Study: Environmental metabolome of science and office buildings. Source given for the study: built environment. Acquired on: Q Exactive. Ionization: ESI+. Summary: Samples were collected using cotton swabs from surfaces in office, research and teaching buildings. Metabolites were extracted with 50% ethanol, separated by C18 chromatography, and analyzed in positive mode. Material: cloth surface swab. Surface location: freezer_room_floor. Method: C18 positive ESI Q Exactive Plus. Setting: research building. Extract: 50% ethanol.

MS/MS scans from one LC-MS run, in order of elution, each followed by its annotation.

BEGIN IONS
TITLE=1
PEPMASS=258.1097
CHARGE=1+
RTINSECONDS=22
70.0651 3
84.0443 10 C4H6NO+
86.0963 4 C5H12N+
97.0284 3
99.0439 4
104.1069 100 C5H14NO+
105.1102 3
114.0662 3
114.0911 10 C6H12NO+
124.9996 7 C2H6O4P+
127.0499 3
128.0706 4
130.0497 22 C5H8NO3+
142.9384 6
184.0734 6 C5H15NO4P+
240.1214 5
241.1542 4
258.1089 28 precursor
END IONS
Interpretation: Ion formula C8H21NO6P+; adduct and structure open.

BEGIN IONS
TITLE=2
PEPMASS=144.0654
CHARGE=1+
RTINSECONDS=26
70.0651 17 C4H8N+
71.0491 21 C4H7O+
81.0697 10
83.0490 8 C5H7O+
84.0443 20 C4H6NO+
85.0283 30 C4H5O2+
97.0647 14
98.0599 100 C5H8NO+
98.0963 11
99.0439 52 C5H7O2+
100.0755 27 C5H10NO+
111.0439 9
121.9660 94
122.0190 52
126.0548 22 C6H8NO2+
127.0388 18 C6H7O3+
128.0704 35
144.0652 51 precursor
END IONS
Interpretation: Ion formula C6H10NO3+; adduct and structure open.

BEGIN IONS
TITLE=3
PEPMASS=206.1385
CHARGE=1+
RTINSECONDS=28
58.0653 11 C3H8N+
74.0236 9 C2H4NO2+
76.0756 100 C3H10NO+
87.0439 5 C4H7O2+
91.0541 6 C7H7+
95.0602 57
102.0548 24 C4H8NO2+
103.0751 5 C5H11O2+
120.0806 22 C8H10N+
125.0595 7 C7H9O2+
149.0958 7
153.0541 6
162.1023 85
166.0860 10
170.1173 18 C9H16NO2+
171.0647 10
188.1278 38 C9H18NO3+
206.1384 90 precursor
END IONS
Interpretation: Ion formula C9H20NO4+; adduct and structure open. Class: Fatty Acyls.

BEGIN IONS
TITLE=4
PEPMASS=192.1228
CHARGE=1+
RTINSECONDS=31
87.0439 2
89.0595 100 C4H9O2+
91.0540 10 C7H7+
102.0548 2
107.0701 8 C4H11O3+
133.0857 26 C6H13O3+
135.0438 2
151.0962 4 C6H15O4+
177.1120 2
END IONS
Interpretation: Ion formula C8H18NO4+; adduct and structure open.

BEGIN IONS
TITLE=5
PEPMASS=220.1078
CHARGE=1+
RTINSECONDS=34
60.0446 14 C2H6NO+
82.0650 13 C5H8N+
85.0647 4 C5H9O+
86.0963 9
87.0440 11 C4H7O2+
90.0549 23 C3H8NO2+
91.0540 4 C7H7+
94.0650 14 C6H8N+
95.0602 50 C5H7N2+
132.0807 7 C9H10N+
132.1017 12
173.1283 7
176.1180 100 C10H14N3+
177.1215 5
184.0965 6
185.0807 12
193.0655 4
202.1074 7
END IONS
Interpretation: C11H14N3O2+; most likely C11H13N3O2 as [M+H]+. No structure assigned.

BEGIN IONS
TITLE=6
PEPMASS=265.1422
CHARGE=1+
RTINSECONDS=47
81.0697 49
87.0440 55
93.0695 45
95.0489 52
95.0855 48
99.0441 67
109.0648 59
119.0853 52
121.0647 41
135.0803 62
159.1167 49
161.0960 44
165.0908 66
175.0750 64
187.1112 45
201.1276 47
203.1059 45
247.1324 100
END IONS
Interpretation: No annotation.

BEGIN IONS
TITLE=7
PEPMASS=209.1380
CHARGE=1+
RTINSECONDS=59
55.0181 25 C3H3O+
59.0493 49 C3H7O+
83.0854 27 C6H11+
89.0596 100 C4H9O2+
100.1119 95
103.0752 41 C5H11O2+
121.0646 14 C8H9O+
123.0803 14 C8H11O+
133.0858 31 C6H13O3+
139.0863 31
148.1119 15
149.0595 17
151.0753 14
151.0967 15 C6H15O4+
177.0543 43
185.9879 16
186.9646 16
191.0698 20
END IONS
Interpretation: C9H21O5+; most likely C9H20O5 as [M+H]+. No structure assigned.
Structure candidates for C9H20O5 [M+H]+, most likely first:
  COCCOCCOCCOCCO, p=17%
  3-[2-[2-(2-hydroxyethoxy)ethoxy]ethoxy]propan-1-ol, OCCCOCCOCCOCCO (in silico), p=4%
  other, p=79%

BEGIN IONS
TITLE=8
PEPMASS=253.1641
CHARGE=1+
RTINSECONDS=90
59.0493 19 C3H7O+
81.0698 11 C6H9+
87.0440 23 C4H7O2+
89.0596 100 C4H9O2+
95.0490 9 C6H7O+
95.0853 12 C7H11+
103.0387 10 C4H7O3+
103.0752 14 C5H11O2+
109.0647 10 C7H9O+
133.0857 42 C6H13O3+
136.0756 9
151.0962 10 C6H15O4+
193.0849 9
194.1149 39
195.1223 11 C8H19O5+
207.1014 9
235.0959 16
235.1328 9
END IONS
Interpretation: C11H25O6+; most likely C11H24O6 as [M+H]+. No structure assigned. Class: Organooxygen compounds.

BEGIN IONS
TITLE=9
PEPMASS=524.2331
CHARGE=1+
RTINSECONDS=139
85.0282 5 C4H5O2+
97.0283 6 C5H5O2+
115.0389 9 C5H7O3+
133.0492 6 C5H9O4+
153.0545 12 C8H9O3+
163.0753 4
167.0699 7 C9H11O3+
185.0805 100 C9H13O4+
186.0838 12
194.0574 6
195.1012 49 C11H15O3+
197.0804 6 C10H13O4+
209.0803 21 C11H13O4+
227.0909 14 C11H15O5+
263.0908 7 C14H15O5+
281.1013 11 C14H17O6+
289.0688 6
290.0702 7
END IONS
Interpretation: Level 3: related to the [M+NH4]+ ion of 2-[(3,4,5-trihydroxyoxan-2-yl)oxymethyl]-6-(3,4,5-trimethoxyphenoxy)oxane-3,4,5-triol, COc1cc(OC2OC(COC3OCC(O)C(O)C3O)C(O)C(O)C2O)cc(OC)c1OC, with +C2H4 (+28.0313 Da). Ion C22H38NO13+, neutral C22H34O13. The scaffold is a hypothesis.

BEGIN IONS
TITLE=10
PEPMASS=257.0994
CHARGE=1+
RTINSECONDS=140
57.0337 2 C3H5O+
81.0698 2 C6H9+
95.0853 2 C7H11+
99.0440 5 C5H7O2+
105.0697 4 C8H9+
111.0805 3 C7H11O+
133.0647 18 C9H9O+
137.0596 29 C8H9O2+
140.0680 6
141.0909 2 C8H13O2+
163.0752 3 C10H11O2+
165.0908 15 C10H13O2+
181.0851 2 C10H13O3+
183.1012 3 C10H15O3+
221.1168 3
234.9516 4
239.1267 4
257.0992 100 precursor
END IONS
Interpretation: Ion formula C10H18NaO6+; adduct and structure open. Another ion of the same compound would help confirm this.

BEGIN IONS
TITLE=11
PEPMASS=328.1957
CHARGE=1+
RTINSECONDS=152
70.0652 3
73.0284 29 C3H5O2+
87.0440 4
89.0596 100 C4H9O2+
90.0630 5
103.0389 4 C4H7O3+
107.0704 4
118.0861 42
119.0902 2
133.0858 56 C6H13O3+
134.0891 4
136.0758 2
177.1120 14 C8H17O4+
195.1227 3
211.0757 3
239.1491 2
283.1749 26 C12H27O7+
311.1699 6 C13H27O8+
END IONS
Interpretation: Ion formula C13H30NO8+; adduct and structure open. Class: Carboxylic acids and derivatives.

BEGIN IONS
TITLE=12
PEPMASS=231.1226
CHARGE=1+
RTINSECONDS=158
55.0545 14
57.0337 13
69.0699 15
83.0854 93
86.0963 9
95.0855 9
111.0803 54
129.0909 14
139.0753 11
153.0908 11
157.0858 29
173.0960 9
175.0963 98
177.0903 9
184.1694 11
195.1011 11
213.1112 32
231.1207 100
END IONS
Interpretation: Not annotated.

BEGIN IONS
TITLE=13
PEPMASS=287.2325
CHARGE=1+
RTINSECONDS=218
57.0699 1
60.0809 3
69.0335 1
70.0651 1
85.0283 30 C4H5O2+
86.0315 2
97.0648 1
97.1010 2
99.0438 1
107.0490 2
113.0595 19 C6H9O2+
125.0959 1
127.1115 4
130.0496 1
184.1693 100 C11H22NO+
185.1727 6
227.1271 4
287.2342 2 precursor
END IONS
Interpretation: Ion formula C15H31N2O3+; adduct and structure open.
Structure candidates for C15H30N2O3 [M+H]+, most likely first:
  carboxymethyl-dimethyl-[3-(octanoylamino)propyl]azanium, CCCCCCCC(=O)NCCC[N+](C)(C)CC(=O)[O-], p=23%
  other, p=77%

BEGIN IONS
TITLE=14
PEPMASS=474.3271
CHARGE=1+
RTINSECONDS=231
69.0699 8 C5H9+
73.0647 5 C4H9O+
87.0439 6 C4H7O2+
87.0804 22 C5H11O+
89.0596 100 C4H9O2+
99.0439 3
107.0702 3
117.0907 5 C6H13O2+
130.0858 3
131.1065 29 C7H15O2+
133.0857 48 C6H13O3+
137.0595 3
175.1326 14 C9H19O3+
177.1118 17 C8H17O4+
210.1486 4
221.1378 3
457.3006 17 C21H45O10+
474.3216 5 precursor
END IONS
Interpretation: C21H48NO10+; most likely C21H44O10 as [M+NH4]+. No structure assigned. Class: Organooxygen compounds.
Structure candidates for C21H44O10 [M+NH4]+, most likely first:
  CCCOCCOCCOCCOCCOCCOCCOCCOCCOCCO, p=44%
  CC(C)OCCOCCOCCOCCOCCOCCOCCOCCOCCO, p=14%
  CC(C)C(O)COCCOCCOCCOCCOCCOCCOCCOCCO, p=4%
  other, p=38%

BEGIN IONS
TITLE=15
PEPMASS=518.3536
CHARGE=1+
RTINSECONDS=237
69.0699 5 C5H9+
87.0439 12 C4H7O2+
87.0804 18 C5H11O+
89.0596 100 C4H9O2+
100.0756 5
100.1120 5
103.0389 10 C4H7O3+
114.0912 9
117.0909 5 C6H13O2+
119.0522 6
131.1066 27 C7H15O2+
133.0858 52 C6H13O3+
137.0597 6 C8H9O2+
175.1328 11 C9H19O3+
177.1120 18 C8H17O4+
207.1043 5
210.1485 13 C12H20NO2+
501.3282 10
END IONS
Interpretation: C23H52NO11+; most likely C23H48O11 as [M+NH4]+. No structure assigned. Class: Organooxygen compounds.
Structure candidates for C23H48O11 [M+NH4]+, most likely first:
  CCCOCCOCCOCCOCCOCCOCCOCCOCCOCCOCCO, p=22%
  CC(C)OCCOCCOCCOCCOCCOCCOCCOCCOCCOCCO, p=18%
  other, p=60%

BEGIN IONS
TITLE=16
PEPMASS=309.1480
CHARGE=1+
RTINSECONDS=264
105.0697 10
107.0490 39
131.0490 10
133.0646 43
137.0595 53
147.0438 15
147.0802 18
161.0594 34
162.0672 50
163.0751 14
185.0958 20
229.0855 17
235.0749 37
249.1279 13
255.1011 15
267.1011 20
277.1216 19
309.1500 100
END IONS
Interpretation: Unknown.

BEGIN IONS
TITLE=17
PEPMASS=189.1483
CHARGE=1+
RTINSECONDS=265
55.0181 2
55.0545 28 C4H7+
67.0543 6 C5H7+
69.0335 7 C4H5O+
69.0699 5 C5H9+
79.0542 11 C6H7+
81.0698 9 C6H9+
83.0491 3
83.0854 37 C6H11+
97.1011 100 C7H13+
98.1044 5
107.0854 24 C8H11+
119.0853 2
125.0960 84 C8H13O+
126.0993 5
143.1065 14 C8H15O2+
149.0232 20
166.0289 5
END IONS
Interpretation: C10H21O3+; most likely C10H20O3 as [M+H]+. No structure assigned. Class: Fatty Acyls.

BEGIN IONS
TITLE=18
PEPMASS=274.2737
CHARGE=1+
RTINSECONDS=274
55.0545 1
58.0653 18 C3H8N+
62.0602 4 C2H8NO+
69.0698 1 C5H9+
71.0490 1 C4H7O+
81.0698 1 C6H9+
83.0854 1 C6H11+
95.0855 1 C7H11+
97.1011 1 C7H13+
109.1009 1 C8H13+
147.1166 1
173.1171 1
189.1272 1
212.2004 2 C13H26NO+
256.2631 9 C16H34NO+
257.1917 1
257.2671 1
274.2736 100 precursor
END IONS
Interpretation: C16H36NO2+; most likely C16H35NO2 as [M+H]+. No structure assigned.
Structure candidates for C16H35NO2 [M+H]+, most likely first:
  2-hydroxy-N,N-dimethyltetradecan-1-amine oxide, CCCCCCCCCCCCC(O)C[N+](C)(C)[O-], p=23%
  other, p=77%

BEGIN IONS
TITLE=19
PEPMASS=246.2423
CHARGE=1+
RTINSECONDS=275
55.0544 5 C4H7+
57.0701 3 C4H9+
58.0653 1
62.0602 60 C2H8NO+
69.0698 17 C5H9+
71.0855 3 C5H11+
83.0854 14 C6H11+
85.1010 3 C6H13+
97.1010 21 C7H13+
98.1043 1
111.1166 12 C8H15+
124.0867 3
125.1322 2
126.0992 1
184.2058 1
185.1899 2
228.2317 1
246.2422 100 precursor
END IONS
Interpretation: C14H32NO2+; most likely C14H31NO2 as [M+H]+. No structure assigned.

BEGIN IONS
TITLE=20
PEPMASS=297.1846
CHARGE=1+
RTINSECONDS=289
81.0698 12 C6H9+
93.0697 13 C7H9+
95.0854 21 C7H11+
107.0854 19 C8H11+
109.0647 13 C7H9O+
109.1011 11 C8H13+
111.0803 11 C7H11O+
121.1012 8 C9H13+
125.0961 14 C8H13O+
145.1010 37 C11H13+
153.0906 14 C9H13O2+
155.1064 11 C9H15O2+
236.1556 11 C18H20+•
251.1795 20 C19H23+
256.2630 12
265.0845 9
282.1610 12 C19H22O2+•
297.1853 100 precursor
END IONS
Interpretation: Ion formula C20H25O2+; adduct and structure open.

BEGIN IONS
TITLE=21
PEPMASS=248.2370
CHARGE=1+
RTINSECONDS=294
57.0701 1
58.0653 7 C3H8N+
59.0493 7
91.0541 34 C7H7+
92.0574 1
115.1117 1
124.0867 2
156.1745 20 C10H22N+
157.1781 1
248.2369 100 precursor
END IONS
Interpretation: Ion formula C17H30N+; adduct and structure open. Class: Benzene and substituted derivatives.

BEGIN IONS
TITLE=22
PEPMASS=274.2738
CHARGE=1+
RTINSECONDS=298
55.0545 2 C4H7+
57.0701 3 C4H9+
58.0653 14 C3H8N+
62.0602 9 C2H8NO+
69.0699 5 C5H9+
71.0855 2 C5H11+
81.0699 2 C6H9+
83.0854 5 C6H11+
84.0807 1 C5H10N+
95.0854 2 C7H11+
97.1011 4 C7H13+
111.1167 2 C8H15+
189.1275 1
228.2316 2 C14H30NO+
256.2632 12 C16H34NO+
257.2671 1
258.0494 2
274.2737 100 precursor
END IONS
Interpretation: C16H36NO2+; most likely C16H35NO2 as [M+H]+. No structure assigned. Class: Organonitrogen compounds.
Structure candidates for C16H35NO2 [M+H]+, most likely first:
  2-(2-hydroxyethylamino)tetradecan-1-ol, CCCCCCCCCCCCC(CO)NCCO, p=10%
  other, p=90%

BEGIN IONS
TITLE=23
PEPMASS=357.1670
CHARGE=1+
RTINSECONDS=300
55.0545 39 C4H7+
57.0701 100 C4H9+
59.0494 9 C3H7O+
69.0699 6 C5H9+
81.0697 8 C6H9+
83.0854 56 C6H11+
95.0855 8 C7H11+
97.1012 7 C7H13+
101.0960 56 C6H13O+
137.0598 9 C8H9O2+
138.9789 11 C2H4O5P+
156.9895 27 C2H6O6P+
183.0053 16 C4H8O6P+
200.2006 19
201.0159 6 C4H10O7P+
257.0782 52 C8H18O7P+
307.0956 6
357.1684 7 precursor
END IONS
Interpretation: C14H30O8P+; most likely C14H29O8P as [M+H]+. No structure assigned.
Structure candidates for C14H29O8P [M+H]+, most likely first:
  CCCCOCCOP(=O)(OCCOCCCC)OCC(=O)O (in silico), p=15%
  other, p=85%

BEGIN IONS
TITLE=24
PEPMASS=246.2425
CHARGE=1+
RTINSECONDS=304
55.0545 1 C4H7+
57.0701 1
58.0653 22 C3H8N+
62.0602 12 C2H8NO+
69.0699 3 C5H9+
81.0697 1 C6H9+
83.0854 2 C6H11+
97.1012 2 C7H13+
105.0697 1
124.0868 10
125.0960 1
126.0991 1
159.1167 1
189.0907 1
190.1157 1
228.2319 2 C14H30NO+
229.1219 1
246.2424 100 precursor
END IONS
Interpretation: Ion formula C14H32NO2+; adduct and structure open.

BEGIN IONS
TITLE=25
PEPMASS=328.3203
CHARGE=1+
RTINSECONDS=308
71.0491 5 C4H7O+
81.0697 3 C6H9+
83.0854 3 C6H11+
84.0807 14 C5H10N+
85.0647 8 C5H9O+
95.0854 5 C7H11+
99.0440 8 C5H7O2+
107.0854 3 C8H11+
125.0959 4 C8H13O+
127.1115 18 C8H15O+
141.0908 6 C8H13O2+
142.0941 4
143.1062 3 C8H15O2+
155.1427 17 C10H19O+
186.2213 3 C12H28N+
240.2316 5 C15H30NO+
266.2470 3 C17H32NO+
328.3204 100 precursor
END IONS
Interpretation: Ion formula C20H42NO2+; adduct and structure open.

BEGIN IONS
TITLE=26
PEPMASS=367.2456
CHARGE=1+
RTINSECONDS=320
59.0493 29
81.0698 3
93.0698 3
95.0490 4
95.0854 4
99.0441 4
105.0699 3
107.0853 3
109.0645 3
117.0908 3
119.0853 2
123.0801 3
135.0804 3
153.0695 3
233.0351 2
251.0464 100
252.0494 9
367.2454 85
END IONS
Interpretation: No annotation.

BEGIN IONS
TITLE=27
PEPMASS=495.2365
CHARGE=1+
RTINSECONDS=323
95.0491 2
105.0697 3
107.0490 6 C7H7O+
107.0855 2
109.1012 2
125.0960 2
133.0647 7 C9H9O+
135.0803 100 C9H11O+
136.0836 5
137.0596 7 C8H9O2+
147.0801 2
173.0959 10 C12H13O+
175.0751 7 C11H11O2+
191.1062 2
209.1170 58 C12H17O3+
210.1205 4
327.1585 87 C20H23O4+
328.1620 11
END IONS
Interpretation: C29H35O7+; most likely C29H34O7 as [M+H]+. No structure assigned. Class: Benzene and substituted derivatives.
Structure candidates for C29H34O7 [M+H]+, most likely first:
  CC(=O)c1ccc(OCC(O)COc2ccc(C(C)(C)c3ccc(OCC(O)CO)cc3)cc2)cc1 (in silico), p=21%
  other, p=79%

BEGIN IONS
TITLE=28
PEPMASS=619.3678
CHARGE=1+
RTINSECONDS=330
59.0494 58 C3H7O+
81.0699 23 C6H9+
83.0855 20 C6H11+
97.1011 51 C7H13+
107.0854 30 C8H11+
109.1011 23 C8H13+
125.0960 91 C8H13O+
133.1011 47 C10H13+
151.1116 39 C10H15O+
189.1120 95 C9H17O4+
201.1119 23 C10H17O4+
227.1275 100 C12H19O4+
245.1380 36 C12H21O5+
387.2375 20 C20H35O7+
413.2549 24
415.2314 24 C21H35O8+
431.2640 31 C22H39O8+
583.3482 23 C31H51O10+
END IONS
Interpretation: Tentative composition C31H55O12+. Another ion of the same compound would help confirm this.

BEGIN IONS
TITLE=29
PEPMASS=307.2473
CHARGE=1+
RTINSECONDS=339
57.0701 27 C4H9+
69.0699 4 C5H9+
71.0855 39 C5H11+
73.0647 3 C4H9O+
81.0698 3
89.0596 100 C4H9O2+
90.0629 2
95.0855 2
107.0702 9 C4H11O3+
115.0575 3
130.0862 4
133.0858 36 C6H13O3+
151.0969 6 C6H15O4+
177.1120 8 C8H17O4+
195.1225 32 C8H19O5+
201.1844 3 C12H25O2+
289.1831 2
307.2502 7 precursor
END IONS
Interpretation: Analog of 3,6,9,12-Tetraoxatetracosan-1-ol (CCCCCCCCCCCCOCCOCCOCCOCCO); mass difference -56.0626, -C4H8. Ion C16H35O5+, neutral C16H34O5. Most simply C4H8 fewer (shorter chain), position undetermined. Treat the relationship as a lead only.
